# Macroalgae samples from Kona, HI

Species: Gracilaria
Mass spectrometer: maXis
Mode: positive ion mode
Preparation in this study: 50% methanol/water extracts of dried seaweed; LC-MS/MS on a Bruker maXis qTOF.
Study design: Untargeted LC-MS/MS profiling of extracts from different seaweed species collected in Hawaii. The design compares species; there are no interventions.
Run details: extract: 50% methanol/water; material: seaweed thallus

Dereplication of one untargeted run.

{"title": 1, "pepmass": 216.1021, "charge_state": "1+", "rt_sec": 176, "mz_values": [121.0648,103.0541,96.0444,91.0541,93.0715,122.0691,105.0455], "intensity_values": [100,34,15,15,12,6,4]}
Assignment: Ion C13H14NO2+, likely [M+H]+ of C13H13NO2; structure open.
Peaks: m/z 91.0541 C7H7+ (loss of C6H7NO2); m/z 96.0444 C5H6NO+ (loss of C8H8O); m/z 103.0541 C8H7+ (loss of C5H7NO2); m/z 121.0648 C8H9O+ (loss of C5H5NO)

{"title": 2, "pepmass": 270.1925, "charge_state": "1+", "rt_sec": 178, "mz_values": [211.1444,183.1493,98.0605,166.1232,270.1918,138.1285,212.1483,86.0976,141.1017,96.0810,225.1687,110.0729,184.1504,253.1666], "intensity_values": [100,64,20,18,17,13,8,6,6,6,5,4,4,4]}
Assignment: Ion C12H24N5O2+, likely [M+H]+ of C12H23N5O2; structure open.
Possible structures for C12H23N5O2 [M+H]+ (probability): 44% cyclo(L-Leu-Arg), CC(C)CC1NC(=O)C(CCCNC(=N)N)NC1=O; 7% CCC(C)C1NC(=O)C(CCCNC(=N)N)NC1=O (in silico); 49% something else
Peaks: m/z 96.0810 C6H10N+ (loss of C6H14N4O2); m/z 98.0605 C5H8NO+ (loss of C7H16N4O); m/z 138.1285 C9H16N+ (loss of C3H8N4O2); m/z 141.1017 C7H13N2O+ (loss of C5H11N3O); m/z 166.1232 C10H16NO+ (loss of C2H8N4O); m/z 183.1493 C10H19N2O+ (loss of C2H5N3O); m/z 211.1444 C11H19N2O2+ (loss of CH5N3); m/z 270.1918 precursor

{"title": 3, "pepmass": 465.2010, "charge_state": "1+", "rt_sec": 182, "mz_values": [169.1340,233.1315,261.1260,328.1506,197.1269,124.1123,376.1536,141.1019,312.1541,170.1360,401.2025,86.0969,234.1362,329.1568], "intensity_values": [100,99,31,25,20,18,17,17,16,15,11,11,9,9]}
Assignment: Ion C18H33N4O8S+, likely [M+H]+ of C18H32N4O8S; structure open.
Peaks: m/z 86.0969 C5H12N+; m/z 124.1123 C8H14N+; m/z 141.1019 C7H13N2O+; m/z 169.1340 C9H17N2O+; m/z 233.1315 C10H21N2O2S+; m/z 261.1260 C11H21N2O3S+; m/z 328.1506 C14H22N3O6+ (loss of C4H11NO2S); m/z 376.1536 C15H26N3O6S+ (loss of C3H7NO2); m/z 401.2025 C17H29N4O7+ (loss of CH4OS)

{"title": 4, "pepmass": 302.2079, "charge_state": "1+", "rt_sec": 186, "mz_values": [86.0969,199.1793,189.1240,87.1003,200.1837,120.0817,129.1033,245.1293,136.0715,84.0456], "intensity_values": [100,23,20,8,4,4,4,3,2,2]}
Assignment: Ion C14H28N3O4+, likely [M+H]+ of C14H27N3O4; structure open.
Peaks: m/z 86.0969 C5H12N+; m/z 120.0817 C8H10N+ (loss of C6H18N2O4); m/z 189.1240 C8H17N2O3+ (loss of C6H11NO)

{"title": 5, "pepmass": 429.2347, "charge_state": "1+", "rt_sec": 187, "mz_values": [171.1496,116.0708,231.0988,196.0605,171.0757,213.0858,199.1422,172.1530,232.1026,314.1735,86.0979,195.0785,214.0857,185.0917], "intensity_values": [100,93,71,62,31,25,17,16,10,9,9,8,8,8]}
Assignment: Ion C19H33N4O7+, likely [M+H]+ of C19H32N4O7; structure open.
Possible structures for C19H32N4O7 [M+H]+ (probability): 17% CC(C)C(N)C(=O)NC(C(=O)NC(CC(=O)O)C(=O)N1CCCC1C(=O)O)C(C)C (in silico); 83% something else
Peaks: m/z 116.0708 C5H10NO2+; m/z 171.0757 C7H11N2O3+; m/z 171.1496 C9H19N2O+; m/z 185.0917 C8H13N2O3+; m/z 196.0605 C9H10NO4+; m/z 214.0857 C13H12NO2+; m/z 231.0988 C9H15N2O5+ (loss of C10H18N2O2)
